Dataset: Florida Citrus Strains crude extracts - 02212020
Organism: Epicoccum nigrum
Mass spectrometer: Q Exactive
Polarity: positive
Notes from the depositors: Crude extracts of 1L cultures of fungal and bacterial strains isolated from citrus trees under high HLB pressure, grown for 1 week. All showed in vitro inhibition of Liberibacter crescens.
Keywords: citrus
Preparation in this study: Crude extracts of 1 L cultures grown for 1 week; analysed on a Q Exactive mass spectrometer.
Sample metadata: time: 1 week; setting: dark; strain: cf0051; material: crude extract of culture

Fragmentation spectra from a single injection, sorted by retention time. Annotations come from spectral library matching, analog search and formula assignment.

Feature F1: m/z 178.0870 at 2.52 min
large (>25%) | 132.0809 [C9H10N+ (loss of CH2O2)]	160.0758 [C10H10NO+ (loss of H2O)]
small (<25%) | 118.0655 [C8H8N+ (loss of C2H4O2)]	132.0448 [C8H6NO+ (loss of C2H6O)]	142.0653 [C10H8N+ (loss of 2 H2O)]	178.0864 [precursor]
Call: Likely formula C10H11NO2 ([M+H]+, ion C10H12NO2+).
Possible structures for C10H11NO2 [M+H]+ (probability): 9% 3-(2-hydroxyethyl)-1,3-dihydroindol-2-one, O=C1Nc2ccccc2C1CCO; 8% 3-hydroxy-1,3,4,5-tetrahydro-1-benzazepin-2-one, O=C1Nc2ccccc2CCC1O; 4% 3a-Hydroxyfuroindoline, OC12CCOC1Nc1ccccc12; 3% CC1c2ccccc2NC(=O)C1O (in silico); 76% other

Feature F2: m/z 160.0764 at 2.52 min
large (>25%) | 132.0812 [C9H10N+ (loss of CO)]	160.0760 [precursor]
small (<25%) | 115.0548 [C9H7+ (loss of CH3NO)]	117.0579	118.0657 [C8H8N+ (loss of C2H2O)]	132.0449 [C8H6NO+ (loss of C2H4)]	142.0655 [C10H8N+ (loss of H2O)]
Call: The ion is C10H10NO+.

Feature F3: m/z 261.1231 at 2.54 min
large (>25%) | 136.0763 [C8H10NO+ (loss of C6H7NO2)]	261.1243 [precursor]
small (<25%) | 98.0609 [C5H8NO+ (loss of C9H9NO2)]	107.0499 [C7H7O+ (loss of C7H10N2O2)]	113.0717 [C5H9N2O+ (loss of C9H8O2)]	119.0499 [C8H7O+ (loss of C6H10N2O2)]	147.0448 [C9H7O2+ (loss of C5H10N2O)]	151.0733	154.0743	155.0821 [C7H11N2O2+ (loss of C7H6O)]	233.1290 [C13H17N2O2+ (loss of CO)]
Call: Level 3: C14H16N2O3 | [M+H]+ | cyclo(tyrosyl-prolyl) or isomer | O=C1C(Cc2ccc(O)cc2)N=C(O)C2CCCN12. (Organic acids and derivatives > Carboxylic acids and derivatives)

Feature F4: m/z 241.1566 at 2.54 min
large (>25%) | 82.0660 [C5H8N+ (loss of C7H13NO3)]	195.1500 [C11H19N2O+ (loss of CH2O2)]	223.1449 [C12H19N2O2+ (loss of H2O)]
small (<25%) | 84.0817 [C5H10N+ (loss of C7H11NO3)]	86.0973 [C5H12N+ (loss of C7H9NO3)]	100.0765 [C5H10NO+ (loss of C7H11NO2)]	127.0873	167.1550 [C10H19N2+ (loss of C2H2O3)]	181.1203	205.0867	223.0980	241.1575 [precursor]
Call: The ion is C12H21N2O3+. Likely class: Carboxylic acids and derivatives.

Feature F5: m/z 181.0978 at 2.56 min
large (>25%) | 135.0922 [C8H11N2+ (loss of CH2O2)]	163.0871 [C9H11N2O+ (loss of H2O)]	181.0978 [precursor]
small (<25%) | 122.0844	136.1000	151.0732
Call: The ion is C9H13N2O2+.

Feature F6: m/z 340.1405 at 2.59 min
large (>25%) | 97.0292 [C5H5O2+]	160.0762 [C10H10NO+ (loss of C6H12O6)]	178.0869 [C10H12NO2+ (loss of C6H10O5)]	304.1188 [C16H18NO5+ (loss of 2 H2O)]
small (<25%) | 132.0449 [C8H6NO+]	132.0813 [C9H10N+]	214.0867 [C13H12NO2+ (loss of C3H10O5)]	232.0978 [C13H14NO3+ (loss of C3H8O4)]	242.0818 [C14H12NO3+ (loss of C2H10O4)]	244.0978 [C14H14NO3+ (loss of C2H8O4)]	250.1084 [C13H16NO4+ (loss of C3H6O3)]	268.0977 [C16H14NO3+ (loss of H8O4)]	286.1082 [C16H16NO4+ (loss of 3 H2O)]	322.1294 [C16H20NO6+ (loss of H2O)]
Call: Likely formula C16H21NO7 ([M+H]+, ion C16H22NO7+).

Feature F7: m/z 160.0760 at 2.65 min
large (>25%) | 118.0658 [C8H8N+ (loss of C2H2O)]	132.0814 [C9H10N+ (loss of CO)]	160.0763 [precursor]
small (<25%) | 100.0765	113.9645	115.0550 [C9H7+ (loss of CH3NO)]	117.0579	130.0658 [C9H8N+ (loss of CH2O)]	131.0738	131.9748	132.0450 [C8H6NO+ (loss of C2H4)]	142.0657 [C10H8N+ (loss of H2O)]
Call: The ion is C10H10NO+.

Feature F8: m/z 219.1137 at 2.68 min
large (>25%) | 159.0923 [C10H11N2+ (loss of C2H4O2)]	160.0763 [C10H10NO+ (loss of C2H5NO)]	177.1029 [C10H13N2O+ (loss of C2H2O)]
small (<25%) | 84.0453 [C4H6NO+ (loss of C8H9NO)]	130.0658	132.0450 [C8H6NO+ (loss of C4H9NO)]	132.0814 [C9H10N+ (loss of C3H5NO2)]	178.0868	201.1030 [C12H13N2O+ (loss of H2O)]	219.1135 [precursor]
Call: Likely formula C12H14N2O2 ([M+H]+, ion C12H15N2O2+). Likely class: Indoles and derivatives.
Possible structures for C12H14N2O2 [M+H]+ (probability): 11% N-Acetylserotonin, CC(=O)NCCc1c[nH]c2ccc(O)cc12; 3% 3a-acetoxyl-1,2,3,3a,8,8a-hexahydropyrrolo-[2,3-b]indol, CC(=O)OC12CCNC1Nc1ccccc12; 86% other

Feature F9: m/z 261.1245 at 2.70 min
large (>25%) | 136.0763 [C8H10NO+ (loss of C6H7NO2)]	261.1246 [precursor]
small (<25%) | 86.0609	91.0551	98.0609 [C5H8NO+ (loss of C9H9NO2)]	107.0499 [C7H7O+ (loss of C7H10N2O2)]	120.0815	125.0716	147.0448 [C9H7O2+ (loss of C5H10N2O)]	154.0741	155.0820 [C7H11N2O2+ (loss of C7H6O)]	215.1184	233.1294 [C13H17N2O2+ (loss of CO)]	243.1140
Call: Tentative: cyclo(tyrosyl-prolyl) (C14H16N2O3, [M+H]+), O=C1C(Cc2ccc(O)cc2)N=C(O)C2CCCN12, or a close isomer. Compound class: Organic acids and derivatives > Carboxylic acids and derivatives.

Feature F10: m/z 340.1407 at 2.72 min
large (>25%) | 97.0292 [C5H5O2+]	160.0762 [C10H10NO+ (loss of C6H12O6)]	178.0869 [C10H12NO2+ (loss of C6H10O5)]	304.1188 [C16H18NO5+ (loss of 2 H2O)]	322.1295 [C16H20NO6+ (loss of H2O)]
small (<25%) | 81.0343 [C5H5O+]	96.0816 [C6H10N+]	132.0813 [C9H10N+]	209.1656	227.1763	232.0976 [C13H14NO3+ (loss of C3H8O4)]	244.0976 [C14H14NO3+ (loss of C2H8O4)]	286.1082 [C16H16NO4+ (loss of 3 H2O)]	322.2499
Call: Likely formula C16H21NO7 ([M+H]+, ion C16H22NO7+).

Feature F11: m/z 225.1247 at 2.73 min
large (>25%) | 179.1185 [C10H15N2O+ (loss of CH2O2)]	207.1136 [C11H15N2O2+ (loss of H2O)]
small (<25%) | 82.0659 [C5H8N+ (loss of C6H9NO3)]	100.0765	163.0732	197.1290	225.1245 [precursor]
Call: Likely formula C11H16N2O3 ([M+H]+, ion C11H17N2O3+). Likely class: Carboxylic acids and derivatives.
Possible structures for C11H16N2O3 [M+H]+ (probability): 6% O=C1C2CCCN2C(=O)C2(O)CCCCN12 (in silico); 6% O=C1C2CCCCN2C(=O)C2(O)CCCN12 (in silico); 88% other

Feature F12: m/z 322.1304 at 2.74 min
large (>25%) | 97.0292 [C5H5O2+]	160.0763 [C10H10NO+ (loss of C6H10O5)]	178.0869 [C10H12NO2+ (loss of C6H8O4)]	304.1187 [C16H18NO5+ (loss of H2O)]	322.1306 [precursor]
small (<25%) | 81.0344 [C5H5O+]	128.1077 [C7H14NO+ (loss of C9H6O5)]	129.1113	132.0450 [C8H6NO+ (loss of C8H14O5)]	132.0814 [C9H10N+ (loss of C7H10O6)]	214.0869 [C13H12NO2+ (loss of C3H8O4)]	232.0975 [C13H14NO3+ (loss of C3H6O3)]	244.0977 [C14H14NO3+ (loss of C2H6O3)]	286.1081 [C16H16NO4+ (loss of 2 H2O)]
Call: The ion is C16H20NO6+. Possibly an in-source product of F10.

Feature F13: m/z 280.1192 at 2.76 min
large (>25%) | 144.0812 [C10H10N+ (loss of C4H8O5)]	160.0762 [C10H10NO+ (loss of C4H8O4)]	172.0762 [C11H10NO+ (loss of C3H8O4)]	262.1081 [C14H16NO4+ (loss of H2O)]
small (<25%) | 85.0292 [C4H5O2+ (loss of C10H13NO3)]	178.0867 [C10H12NO2+ (loss of C4H6O3)]	188.0712 [C11H10NO2+ (loss of C3H8O3)]	190.0868 [C11H12NO2+ (loss of C3H6O3)]	198.0919 [C13H12NO+ (loss of CH6O4)]	202.0869 [C12H12NO2+ (loss of C2H6O3)]	216.1023 [C13H14NO2+ (loss of CH2O2 + H2O)]	226.0869 [C14H12NO2+ (loss of 3 H2O)]	234.0768 [C12H12NO4+ (loss of C2H6O)]	244.0975 [C14H14NO3+ (loss of 2 H2O)]
Call: The ion is C14H18NO5+.

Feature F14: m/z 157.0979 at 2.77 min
large (>25%) | 86.0973 [C5H12N+ (loss of C2HNO2)]	129.1028 [C6H13N2O+ (loss of CO)]	157.0977 [precursor]
Call: Likely formula C7H12N2O2 ([M+H]+, ion C7H13N2O2+).

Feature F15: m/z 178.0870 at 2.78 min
large (>25%) | 132.0812 [C9H10N+ (loss of CH2O2)]	160.0761 [C10H10NO+ (loss of H2O)]
small (<25%) | 118.0657 [C8H8N+ (loss of C2H4O2)]	132.0449 [C8H6NO+ (loss of C2H6O)]	142.0655 [C10H8N+ (loss of 2 H2O)]	178.0867 [precursor]
Call: The ion is C10H12NO2+.

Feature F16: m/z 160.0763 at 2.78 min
large (>25%) | 132.0813 [C9H10N+ (loss of CO)]	160.0762 [precursor]
small (<25%) | 100.0765	100.1129	115.0549 [C9H7+ (loss of CH3NO)]	117.0580	118.0658 [C8H8N+ (loss of C2H2O)]	132.0450 [C8H6NO+ (loss of C2H4)]	142.0656 [C10H8N+ (loss of H2O)]	142.1232
Call: The ion is C10H10NO+.

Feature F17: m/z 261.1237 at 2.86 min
large (>25%) | 136.0763 [C8H10NO+ (loss of C6H7NO2)]	261.1244 [precursor]
small (<25%) | 98.0609 [C5H8NO+ (loss of C9H9NO2)]	107.0499 [C7H7O+ (loss of C7H10N2O2)]	113.0720 [C5H9N2O+ (loss of C9H8O2)]	119.0498 [C8H7O+ (loss of C6H10N2O2)]	147.0446 [C9H7O2+ (loss of C5H10N2O)]	151.0751	154.0741	155.0820 [C7H11N2O2+ (loss of C7H6O)]	188.1085 [C12H14NO+ (loss of C2H3NO2)]	215.1188	233.1292 [C13H17N2O2+ (loss of CO)]	243.1127
Call: Level 3: C14H16N2O3 | [M+H]+ | cyclo(tyrosyl-prolyl) or isomer | C(c1ccc(O)cc1)C1N=C(O)C2CCCN2C1=O. Compound class: Organic acids and derivatives / Carboxylic acids and derivatives.

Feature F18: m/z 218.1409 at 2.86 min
large (>25%) | 150.0780 [C6H8N5+ (loss of C5H8)]	218.1408 [precursor]
small (<25%) | 162.0780 [C7H8N5+ (loss of C4H8)]
Call: Likely formula C11H15N5 ([M+H]+, ion C11H16N5+).
Possible structures for C11H15N5 [M+H]+ (probability): 26% 7-methyl-N-(3-methylbut-2-enyl)purin-6-amine, CC(C)=CCNc1ncnc2ncn(C)c12; 23% 9-methyl-N-(3-methylbut-2-enyl)purin-6-amine, CC(C)=CCNc1ncnc2c1ncn2C; 51% other

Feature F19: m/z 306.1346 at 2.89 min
large (>25%) | 81.0343 [C5H5O+]	160.0762 [C10H10NO+ (loss of C6H10O4)]	178.0868 [C10H12NO2+ (loss of C6H8O3)]
small (<25%) | 83.0500	111.0447 [C6H7O2+ (loss of C10H13NO3)]	118.0658 [C8H8N+ (loss of C8H12O5)]	132.0450 [C8H6NO+ (loss of C8H14O4)]	132.0813 [C9H10N+ (loss of C7H10O5)]	190.0868
Call: Likely formula C16H19NO5 ([M+H]+, ion C16H20NO5+).

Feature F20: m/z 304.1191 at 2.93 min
large (>25%) | 160.0764 [C10H10NO+ (loss of C6H8O4)]	178.0871 [C10H12NO2+ (loss of C6H6O3)]	180.0814 [C13H10N+ (loss of C3H8O5)]	194.0972 [C14H12N+ (loss of C2H6O5)]	196.0763 [C13H10NO+ (loss of C3H8O4)]	208.0767 [C14H10NO+ (loss of C2H8O4)]	222.0921 [C15H12NO+ (loss of CH6O4)]	236.0302	238.0871 [C15H12NO2+ (loss of CH6O3)]	250.0871 [C16H12NO2+ (loss of 3 H2O)]	268.0975 [C16H14NO3+ (loss of 2 H2O)]	286.1083 [C16H16NO4+ (loss of H2O)]	304.1184 [precursor]
small (<25%) | 226.0871 [C14H12NO2+ (loss of C2H6O3)]
Call: The ion is C16H18NO5+.

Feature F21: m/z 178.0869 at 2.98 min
large (>25%) | 118.0656 [C8H8N+ (loss of C2H4O2)]	136.0760 [C8H10NO+ (loss of C2H2O)]
small (<25%) | 91.0549 [C7H7+ (loss of C3H5NO2)]	119.0496 [C8H7O+ (loss of C2H5NO)]	160.0760 [C10H10NO+ (loss of H2O)]
Call: The ion is C10H12NO2+.

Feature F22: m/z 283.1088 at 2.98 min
large (>25%) | 283.1089 [precursor]
small (<25%) | 185.0718 [C11H9N2O+ (loss of C5H6O2)]	211.0874 [C13H11N2O+ (loss of C3H4O2)]	213.0666 [C12H9N2O2+ (loss of C4H6O)]	222.0797 [C14H10N2O+•]	223.0870 [C14H11N2O+ (loss of C2H4O2)]	226.0181	235.0874 [C15H11N2O+ (loss of CH4O2)]	236.0958 [C15H12N2O+•]	237.1028 [C15H13N2O+ (loss of CH2O2)]	239.0824 [C14H11N2O2+ (loss of C2H4O)]	247.0875 [C16H11N2O+ (loss of 2 H2O)]	260.0590	265.0977 [C16H13N2O2+ (loss of H2O)]
Call: The ion is C16H15N2O3+.

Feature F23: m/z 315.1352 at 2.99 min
large (>25%) | 283.1087 [C16H15N2O3+ (loss of CH4O)]
small (<25%) | 185.0717 [C11H9N2O+ (loss of C6H10O3)]	211.0874 [C13H11N2O+ (loss of C4H8O3)]	235.0875	239.0824 [C14H11N2O2+ (loss of C3H8O2)]	247.0875 [C16H11N2O+ (loss of CH8O3)]	265.0979
Call: Likely formula C17H18N2O4 ([M+H]+, ion C17H19N2O4+). Likely class: Harmala alkaloids.
Possible structures for C17H18N2O4 [M+H]+ (probability): 18% COC(CC(=O)c1nccc2c1[nH]c1ccccc12)C(O)CO (in silico); 82% other

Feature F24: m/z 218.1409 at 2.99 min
large (>25%) | 150.0780 [C6H8N5+ (loss of C5H8)]	218.1408 [precursor]
small (<25%) | 162.0780 [C7H8N5+ (loss of C4H8)]
Call: Likely formula C11H15N5 ([M+H]+, ion C11H16N5+).
Possible structures for C11H15N5 [M+H]+ (probability): 26% 7-methyl-N-(3-methylbut-2-enyl)purin-6-amine, CC(C)=CCNc1ncnc2ncn(C)c12; 23% 9-methyl-N-(3-methylbut-2-enyl)purin-6-amine, CC(C)=CCNc1ncnc2c1ncn2C; 51% other

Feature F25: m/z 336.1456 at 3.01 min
large (>25%) | 81.0344 [C5H5O+]	97.0292 [C5H5O2+]	111.0448 [C6H7O2+]	160.0763 [C10H10NO+ (loss of C7H12O5)]	178.0869 [C10H12NO2+ (loss of C7H10O4)]	286.1083 [C16H16NO4+ (loss of CH6O2)]	318.1346 [C17H20NO5+ (loss of H2O)]
small (<25%) | 132.0814 [C9H10N+]	214.0871 [C13H12NO2+ (loss of C4H10O4)]	226.0872 [C14H12NO2+ (loss of C3H10O4)]	232.0976 [C13H14NO3+ (loss of C4H8O3)]	244.0976 [C14H14NO3+ (loss of C3H8O3)]	304.1189 [C16H18NO5+ (loss of CH4O)]	336.1449 [precursor]
Call: The ion is C17H22NO6+.

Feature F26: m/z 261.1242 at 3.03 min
large (>25%) | 136.0763 [C8H10NO+ (loss of C6H7NO2)]	261.1241 [precursor]
small (<25%) | 98.0609 [C5H8NO+ (loss of C9H9NO2)]	107.0499 [C7H7O+ (loss of C7H10N2O2)]	113.0715 [C5H9N2O+ (loss of C9H8O2)]	119.0495 [C8H7O+ (loss of C6H10N2O2)]	120.0814	147.0448 [C9H7O2+ (loss of C5H10N2O)]	154.0744	155.0820 [C7H11N2O2+ (loss of C7H6O)]	188.1073 [C12H14NO+ (loss of C2H3NO2)]	215.1184	233.1294 [C13H17N2O2+ (loss of CO)]	243.1144
Call: [M+H]+ of C14H16N2O3. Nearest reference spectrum cyclo(tyrosyl-prolyl), O=C1C(Cc2ccc(O)cc2)N=C(O)C2CCCN12; the fit is partial, so an isomer is as likely. Class: Organic acids and derivatives > Carboxylic acids and derivatives.

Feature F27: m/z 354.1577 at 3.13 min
large (>25%) | 160.0763 [C10H10NO+ (loss of C7H14O6)]	178.0869 [C10H12NO2+ (loss of C7H12O5)]
small (<25%) | 97.0292 [C5H5O2+]	111.0448 [C6H7O2+]	132.0450 [C8H6NO+]	132.0813 [C9H10N+]	144.0813 [C10H10N+]	214.0872	232.0976 [C13H14NO3+ (loss of C4H10O4)]	250.1084 [C13H16NO4+ (loss of C4H8O3)]	286.1083 [C16H16NO4+ (loss of CH8O3)]	300.1239 [C17H18NO4+ (loss of 3 H2O)]	304.1189 [C16H18NO5+ (loss of CH6O2)]	318.1345 [C17H20NO5+ (loss of 2 H2O)]
Call: Likely formula C17H23NO7 ([M+H]+, ion C17H24NO7+).

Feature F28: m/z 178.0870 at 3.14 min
large (>25%) | 132.0814 [C9H10N+ (loss of CH2O2)]	160.0764 [C10H10NO+ (loss of H2O)]
small (<25%) | 118.0659 [C8H8N+ (loss of C2H4O2)]	132.0451 [C8H6NO+ (loss of C2H6O)]	136.0763 [C8H10NO+ (loss of C2H2O)]	142.0658 [C10H8N+ (loss of 2 H2O)]	178.0869 [precursor]
Call: The ion is C10H12NO2+.

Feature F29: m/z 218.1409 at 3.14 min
large (>25%) | 150.0781 [C6H8N5+ (loss of C5H8)]	218.1409 [precursor]
small (<25%) | 162.0781 [C7H8N5+ (loss of C4H8)]
Call: Likely formula C11H15N5 ([M+H]+, ion C11H16N5+).
Possible structures for C11H15N5 [M+H]+ (probability): 26% 7-methyl-N-(3-methylbut-2-enyl)purin-6-amine, CC(C)=CCNc1ncnc2ncn(C)c12; 23% 9-methyl-N-(3-methylbut-2-enyl)purin-6-amine, CC(C)=CCNc1ncnc2c1ncn2C; 51% other

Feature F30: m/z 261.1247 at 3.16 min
large (>25%) | 136.0763 [C8H10NO+ (loss of C6H7NO2)]	261.1247 [precursor]
small (<25%) | 98.0609 [C5H8NO+ (loss of C9H9NO2)]	107.0500 [C7H7O+ (loss of C7H10N2O2)]	147.0449 [C9H7O2+ (loss of C5H10N2O)]	154.0744	155.0821 [C7H11N2O2+ (loss of C7H6O)]	188.1079 [C12H14NO+ (loss of C2H3NO2)]	202.0509	215.1188	216.0660	233.1296 [C13H17N2O2+ (loss of CO)]	243.1140	244.0614
Call: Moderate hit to cyclo(tyrosyl-prolyl), O=C1C(Cc2ccc(O)cc2)N=C(O)C2CCCN12; C14H16N2O3 as [M+H]+. The formula is firmer than the structure. (Organic acids and derivatives > Carboxylic acids and derivatives)

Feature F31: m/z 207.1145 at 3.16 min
large (>25%) | 114.0556 [C5H8NO2+ (loss of C6H7N)]	130.0656 [C9H8N+ (loss of C2H7NO2)]	148.0761 [C9H10NO+ (loss of C2H5NO)]
small (<25%) | 106.0659 [C7H8N+ (loss of C4H7NO2)]	161.0598 [C10H9O2+ (loss of CH6N2)]	179.1185 [C10H15N2O+ (loss of CO)]	189.0552	207.1140 [precursor]
Call: The ion is C11H15N2O2+. May be an in-source fragment.

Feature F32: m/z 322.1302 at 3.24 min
large (>25%) | 160.0764 [C10H10NO+ (loss of C6H10O5)]	178.0870 [C10H12NO2+ (loss of C6H8O4)]	286.1085 [C16H16NO4+ (loss of 2 H2O)]	304.1191 [C16H18NO5+ (loss of H2O)]
small (<25%) | 97.0293 [C5H5O2+]	132.0450 [C8H6NO+ (loss of C8H14O5)]	132.0814 [C9H10N+ (loss of C7H10O6)]	214.0873	256.0979	322.1277 [precursor]
Call: The ion is C16H20NO6+.

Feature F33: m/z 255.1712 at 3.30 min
large (>25%) | 130.1232 [C7H16NO+ (loss of C6H7NO2)]	237.1605 [C13H21N2O2+ (loss of H2O)]	255.1712 [precursor]
small (<25%) | 97.0656 [C6H9O+ (loss of C7H14N2O2)]	112.1128 [C7H14N+ (loss of C6H9NO3)]	140.1075 [C8H14NO+ (loss of C5H9NO2)]	163.0734	166.1233 [C10H16NO+ (loss of C3H7NO2)]	194.1183 [C11H16NO2+ (loss of C2H7NO)]	209.1082	209.1655 [C12H21N2O+ (loss of CH2O2)]	227.1762 [C12H23N2O2+ (loss of CO)]	237.1033
Call: Likely formula C13H22N2O3 ([M+H]+, ion C13H23N2O3+). Likely class: Carboxylic acids and derivatives.
